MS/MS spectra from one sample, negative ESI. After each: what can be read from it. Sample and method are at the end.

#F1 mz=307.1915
59.014 69 C2H3O2-
96.960 167
109.066 156 C7H9O-
111.045 91 C6H7O2-
135.045 56 C8H7O2-
161.025 130 C9H5O3-
245.191 57 C17H25O- loss of CH2O3
289.181 999 C18H25O3- loss of H2O
290.183 74
307.192 136 precursor
What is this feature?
Ion formula C18H27O4-; adduct and structure open. Estimated probability 1.00. Energy setting: 27.5.

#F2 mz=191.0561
57.034 54 C3H5O-
59.014 58 C2H3O2- acetate or sugar cross-ring ion
71.014 29 C3H3O2-
85.030 563 C4H5O2-
87.009 48 C3H3O3-
93.035 81 C6H5O- loss of CH6O5
109.030 25 C6H5O2- loss of CH6O4
111.045 23 C6H7O2- loss of CH4O4
127.040 50 C6H7O3- loss of CH2O2 + H2O
191.056 999 precursor
Best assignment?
Neutral formula C7H12O6 ([M-H]-); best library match Quinic acid, SMILES C1(O)C(O)CC(O)(C(=O)O)CC1O. (Organooxygen compounds). Energy setting: 27.5.

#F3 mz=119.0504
91.055 19 C7H7- loss of CO
93.035 44 C6H5O- loss of C2H2
96.957 9
119.050 999 precursor
What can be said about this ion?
C8H7O-; most likely C8H8O as [M-H]-. No structure assigned. Estimated probability 0.94. Energy setting: 27.5.
Ranked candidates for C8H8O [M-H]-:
  4-Vinylphenol, [H]C=Cc1ccc(O)cc1, p=35%
  2-Ethenylphenol, C=Cc1ccccc1O, p=5%
  not listed, p=60%

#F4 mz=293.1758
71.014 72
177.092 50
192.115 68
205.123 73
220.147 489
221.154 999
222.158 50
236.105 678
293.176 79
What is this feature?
Unknown. Energy setting: 27.5.

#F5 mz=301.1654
183.139 999 C11H19O2-
184.142 46
227.129 49 C12H19O4- loss of C3H6O2
301.165 94 precursor
Annotation?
C15H25O6-; most likely C15H26O6 as [M-H]-. No structure assigned. Estimated probability 0.99. Energy setting: 27.5.

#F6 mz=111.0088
55.019 82 C3H3O- loss of C2O2
67.019 797 C4H3O- loss of CO2
71.046 42
83.014 220 C4H3O2- loss of CO
111.009 999 precursor
Which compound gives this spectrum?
C5H3O3-; most likely C5H4O3 as [M-H]-. No structure assigned. Estimated probability 0.98. Energy setting: 27.5.
Ranked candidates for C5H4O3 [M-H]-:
  5-hydroxyfuran-2-carbaldehyde, O=Cc1ccc(O)o1, p=10%
  5-hydroxypyran-2-one, O=c1ccc(O)co1, p=8%
  4-hydroxy-5-methylidenefuran-2-one, C=C1OC(=O)C=C1O, p=6%
  3-hydroxy-2H-pyran-2-one, O=c1occcc1O, p=6%
  not listed, p=70%

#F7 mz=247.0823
59.014 294 C2H3O2-
87.009 199 C3H3O3-
103.004 172 C3H3O4-
112.988 300 C4HO4-
115.077 999 C6H11O2-
130.999 49 C4H3O5-
247.082 73 precursor
Best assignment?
C10H15O7-; most likely C10H16O7 as [M-H]-. No structure assigned. Estimated probability 1.00. Energy setting: 27.5.

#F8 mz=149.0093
59.014 278 C2H3O2- acetate or sugar cross-ring ion
72.993 856 C2HO3- loss of C2H4O3
87.009 999 C3H3O3- loss of CH2O3
103.004 149 C3H3O4- loss of CH2O2
105.019 79 C3H5O4- loss of CO2
149.009 516 precursor
Which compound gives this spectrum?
Putatively Tartaric acid (C4H6O6, [M-H]-): O=C(O)C(O)C(O)C(=O)O. Belongs to Organic oxygen compounds / Organooxygen compounds. Energy setting: 27.5.

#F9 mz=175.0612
85.066 206 C5H9O- loss of C2H2O4
87.009 999 C3H3O3- loss of C4H8O2
87.045 64 C4H7O2- loss of C3H4O3
113.061 170 C6H9O2- loss of CH2O3
115.004 58 C4H3O4- loss of C3H8O
175.061 266 precursor
What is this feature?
C7H11O5-; most likely C7H12O5 as [M-H]-. No structure assigned. Estimated probability 0.99. Energy setting: 27.5.
Ranked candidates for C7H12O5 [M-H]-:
  3-ethyl-2-hydroxy-2-methylbutanedioic acid, CCC(C(=O)O)C(C)(O)C(=O)O, p=24%
  4,5-dihydroxy-2-oxoheptanoic acid, CCC(O)C(O)CC(=O)C(=O)O, p=10%
  2-hydroxy-2,3,3-trimethylbutanedioic acid, CC(C)(C(=O)O)C(C)(O)C(=O)O, p=7%
  2-Isopropylmalic acid, CC(C)C(O)(CC(=O)O)C(=O)O, p=4%
  not listed, p=55%

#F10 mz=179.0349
134.038 81
135.045 999 C8H7O2- loss of CO2
179.035 156 precursor
Best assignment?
Ion formula C9H7O4-; adduct and structure open. Class: Cinnamic acids and derivatives. Estimated probability 1.00. Energy setting: 27.5.

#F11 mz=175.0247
59.014 289 C2H3O2-
71.014 390 C3H3O2-
72.993 64 C2HO3-
73.029 47 C3H5O2-
85.029 46 C4H5O2- loss of C2H2O4
87.009 999 C3H3O3- loss of C3H4O3
115.004 961 C4H3O4- loss of C2H4O2
175.025 202 precursor
What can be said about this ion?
Neutral formula C6H8O6 ([M-H]-); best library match Ascorbic acid, SMILES OCC(O)C1OC(=O)C(O)=C1O. Alternative with the same formula: OCC(O)c1oc(O)c(O)c1O. (Organoheterocyclic compounds / Dihydrofurans). Energy setting: 27.5.

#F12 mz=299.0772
93.035 988 C6H5O-
137.025 999 C7H5O3-
167.035 51 C8H7O4-
Which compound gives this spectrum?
C13H15O8-; most likely C13H16O8 as [M-H]-. No structure assigned. Class: Organooxygen compounds. Estimated probability 1.00. Energy setting: 27.5.
Ranked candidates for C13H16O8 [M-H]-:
  Benzoic acid + 1O, O-Hex, O=C(O)c1ccc(OC2OC(CO)C(O)C(O)C2O)cc1, p=15%
  not listed, p=85%

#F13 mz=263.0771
59.014 95 C2H3O2-
71.014 42 C3H3O2-
85.066 299 C5H9O-
87.009 86 C3H3O3-
113.061 110 C6H9O2-
129.056 44 C6H9O3-
131.071 999 C6H11O3-
149.009 160 C4H5O6-
Identity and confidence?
C10H15O8-; most likely C10H16O8 as [M-H]-. No structure assigned. Estimated probability 0.97. Energy setting: 27.5.

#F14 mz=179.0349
134.037 76
135.045 999 C8H7O2- loss of CO2
179.035 138 precursor
Annotation?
Ion formula C9H7O4-; adduct and structure open. Class: Cinnamic acids and derivatives. Estimated probability 1.00. Energy setting: 27.5.

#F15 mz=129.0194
55.019 85 C3H3O- loss of C2H2O3
57.034 198 C3H5O- loss of C2O3
67.019 456 C4H3O- loss of CH2O3
68.998 64 C3HO2- loss of C2H4O2
71.014 55 C3H3O2- loss of C2H2O2
85.030 999 C4H5O2- loss of CO2
88.040 49
101.024 67 C4H5O3- loss of CO
129.019 236 precursor
Best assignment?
C5H5O4-; most likely C5H6O4 as [M-H]-. No structure assigned. Estimated probability 0.98. Energy setting: 27.5.
Ranked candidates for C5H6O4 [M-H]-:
  3-hydroxy-2,3-dihydrofuran-5-carboxylic acid, O=C(O)C1=CC(O)CO1, p=21%
  4-(hydroxymethyl)-3,6-dioxabicyclo[3.1.0]hexan-2-one, O=C1OC(CO)C2OC12, p=10%
  5-hydroxy-3,7-dioxabicyclo[4.1.0]heptan-2-one, O=C1OCC(O)C2OC12, p=5%
  not listed, p=64%

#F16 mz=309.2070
111.082 375 C7H11O-
151.077 104 C9H11O2-
152.084 105 C9H12O2-•
169.123 67 C10H17O2-
197.118 999 C11H17O3-
209.155 186 C13H21O2-
211.134 117 C12H19O3- loss of C6H10O
265.181 76 C16H25O3- loss of C2H4O
291.196 185
309.207 377 precursor
Which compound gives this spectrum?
Ion formula C18H29O4-; adduct and structure open. Estimated probability 1.00. Energy setting: 27.5.

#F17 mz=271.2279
223.207 43 C15H27O- loss of CH4O2
225.222 664 C15H29O- loss of CH2O2
226.225 34
271.228 999 precursor
Annotation?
Ion formula C16H31O3-; adduct and structure open. Class: Fatty Acyls. Estimated probability 1.00. Energy setting: 27.5.

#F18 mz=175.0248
59.014 307 C2H3O2-
71.014 410 C3H3O2-
72.993 40 C2HO3-
73.029 40 C3H5O2-
85.030 64 C4H5O2- loss of C2H2O4
87.009 999 C3H3O3- loss of C3H4O3
115.004 910 C4H3O4- loss of C2H4O2
115.040 55
175.025 195 precursor
Identity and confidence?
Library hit: Ascorbic acid; C6H8O6; [M-H]-; O=C1OC(C(O)CO)C(O)=C1O. The spectrum does not separate it from OCC(O)c1oc(O)c(O)c1O. (Organoheterocyclic compounds > Dihydrofurans). Energy setting: 27.5.

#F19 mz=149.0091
59.014 285 C2H3O2- acetate or sugar cross-ring ion
72.993 786 C2HO3- loss of C2H4O3
87.009 999 C3H3O3- loss of CH2O3
103.004 118 C3H3O4- loss of CH2O2
105.019 63 C3H5O4- loss of CO2
149.009 519 precursor
Which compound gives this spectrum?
Tartaric acid, C4H6O6, [M-H]-, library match (level 2). SMILES O=C(O)C(O)C(O)C(=O)O. Belongs to Organic oxygen compounds > Organooxygen compounds. Energy setting: 27.5.

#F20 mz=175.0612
71.014 45 C3H3O2-
73.029 79 C3H5O2-
85.066 425 C5H9O- loss of C2H2O4
87.009 101 C3H3O3- loss of C4H8O2
101.024 999 C4H5O3- loss of C3H6O2
113.061 234 C6H9O2- loss of CH2O3
115.004 94 C4H3O4- loss of C3H8O
175.061 315 precursor
Which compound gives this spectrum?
Ion formula C7H11O5-; adduct and structure open. Estimated probability 1.00. Energy setting: 27.5.

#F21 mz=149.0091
59.014 273 C2H3O2- acetate or sugar cross-ring ion
72.993 906 C2HO3- loss of C2H4O3
87.009 999 C3H3O3- loss of CH2O3
103.004 127 C3H3O4- loss of CH2O2
105.019 69 C3H5O4- loss of CO2
149.009 495 precursor
Which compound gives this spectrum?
C4H6O6, seen as [M-H]-. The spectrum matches Tartaric acid, O=C(O)C(O)C(O)C(=O)O (MSI level 2). Compound class: Organic oxygen compounds / Organooxygen compounds. Energy setting: 27.5.

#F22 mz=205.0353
71.050 89 C4H7O-
72.993 189 C2HO3-
81.035 194 C5H5O-
87.009 194 C3H3O3-
99.009 198 C4H3O3-
99.045 119 C5H7O2-
101.025 122 C4H5O3-
112.988 157 C4HO4- loss of C3H8O3
125.025 999 C6H5O3- loss of CH4O4
205.035 282 precursor
Which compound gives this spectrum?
C7H9O7-; most likely C7H10O7 as [M-H]-. No structure assigned. Estimated probability 0.96. Energy setting: 27.5.
Ranked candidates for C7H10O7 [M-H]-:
  O=C(O)C(O)CC1OC(=O)C(O)C1O, p=14%
  2,6-dihydroxy-4-oxoheptanedioic acid, O=C(CC(O)C(=O)O)CC(O)C(=O)O, p=4%
  not listed, p=82%

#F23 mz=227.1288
165.129 178 C11H17O- loss of CH2O3
183.139 999 C11H19O2- loss of CO2
184.142 52
227.129 188 precursor
Which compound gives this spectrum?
Ion formula C12H19O4-; adduct and structure open. Class: Fatty Acyls. Estimated probability 1.00. Energy setting: 27.5.

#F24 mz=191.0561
57.034 54 C3H5O-
59.014 58 C2H3O2- acetate or sugar cross-ring ion
71.014 29 C3H3O2-
85.030 563 C4H5O2-
87.009 48 C3H3O3-
93.035 81 C6H5O- loss of CH6O5
109.030 25 C6H5O2- loss of CH6O4
111.045 23 C6H7O2- loss of CH4O4
127.040 50 C6H7O3- loss of CH2O2 + H2O
191.056 999 precursor
Best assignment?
Neutral formula C7H12O6 ([M-H]-); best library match Quinic acid, SMILES O=C(O)C1(O)CC(O)C(O)C(O)C1. Class: Organic oxygen compounds > Organooxygen compounds. Energy setting: 27.5.

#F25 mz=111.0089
67.019 852 C4H3O- loss of CO2
68.022 51
71.082 38
83.014 48 C4H3O2- loss of CO
111.009 999 precursor
Annotation?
C5H3O3-; most likely C5H4O3 as [M-H]-. No structure assigned. Estimated probability 0.96. Energy setting: 27.5.
Ranked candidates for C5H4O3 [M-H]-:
  O=C1C=CC(=CO)O1 (in silico), p=14%
  3-hydroxy-2H-pyran-2-one, O=c1occcc1O, p=8%
  Citraconic anhydride, CC1=CC(=O)OC1=O, p=5%
  not listed, p=73%

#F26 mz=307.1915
125.097 153 C8H13O-
137.097 123 C9H13O-
161.024 226 C9H5O3-
163.113 113 C11H15O-
185.118 190 C10H17O3-
191.144 225 C13H19O-
209.119 237 C12H17O3- loss of C6H10O
245.191 431 C17H25O- loss of CH2O3
289.181 999 C18H25O3- loss of H2O
307.191 549 precursor
Annotation?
Ion formula C18H27O4-; adduct and structure open. Estimated probability 1.00. Energy setting: 27.5.

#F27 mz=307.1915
125.097 210 C8H13O-
137.097 115 C9H13O-
163.113 170 C11H15O-
185.118 222 C10H17O3-
191.144 209 C13H19O-
209.118 328 C12H17O3- loss of C6H10O
225.113 122 C12H17O4- loss of C6H10
245.191 451 C17H25O- loss of CH2O3
289.181 999 C18H25O3- loss of H2O
307.191 492 precursor
Best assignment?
Ion formula C18H27O4-; adduct and structure open. Estimated probability 1.00. Energy setting: 27.5.

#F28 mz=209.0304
57.035 123 C3H5O-
59.014 153 C2H3O2- acetate or sugar cross-ring ion
71.014 280 C3H3O2-
72.993 56 C2HO3-
85.030 999 C4H5O2-
89.024 92 C3H5O3-
129.020 76 C5H5O4- loss of CH4O4
133.014 101 C4H5O5- from *C(O)C(O)C(O)C(=O)O
191.020 252 C6H7O7- loss of H2O
209.030 254 precursor
What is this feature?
Level 2: Mucic acid | C6H10O8 | [M-H]- | O=C(O)C(O)C(O)C(O)C(O)C(=O)O. Class: Organic oxygen compounds > Organooxygen compounds. Energy setting: 27.5.

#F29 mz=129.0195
55.019 161 C3H3O- loss of C2H2O3
56.026 44
57.035 354 C3H5O- loss of C2O3
67.019 120 C4H3O- loss of CH2O3
68.998 50 C3HO2- loss of C2H4O2
71.014 999 C3H3O2- loss of C2H2O2
85.029 891 C4H5O2- loss of CO2
101.025 128 C4H5O3- loss of CO
113.996 50
129.019 369 precursor
What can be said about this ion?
C5H5O4-; most likely C5H6O4 as [M-H]-. No structure assigned. Estimated probability 1.00. Energy setting: 27.5.
Ranked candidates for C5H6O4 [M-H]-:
  Monomethyl fumarate, COC(=O)C=CC(=O)O, p=22%
  3,6,8-trioxabicyclo[3.2.1]octan-2-one, O=C1OCC2OCC1O2, p=9%
  2,6-dioxabicyclo[3.1.0]hexane-3-carboxylic acid, O=C(O)C1CC2OC2O1, p=5%
  not listed, p=64%

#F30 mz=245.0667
59.014 579 C2H3O2-
72.993 97 C2HO3-
87.009 470 C3H3O3-
103.004 288 C3H3O4-
112.988 451 C4HO4-
113.061 999 C6H9O2-
130.999 47 C4H3O5-
149.009 547 C4H5O6- loss of C6H8O
245.066 55 precursor
Which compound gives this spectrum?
C10H13O7-; most likely C10H14O7 as [M-H]-. No structure assigned. Estimated probability 0.99. Energy setting: 27.5.
Ranked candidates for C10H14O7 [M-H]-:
  CCCC=CC(=O)OC(C(=O)O)C(O)C(=O)O (in silico), p=11%
  not listed, p=89%

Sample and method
Source given for the study: Tamarindus indica
MS platform: Q Exactive
Data set: Reference metabolome of Tamarindus indica, several tissues, redundant spectra removed
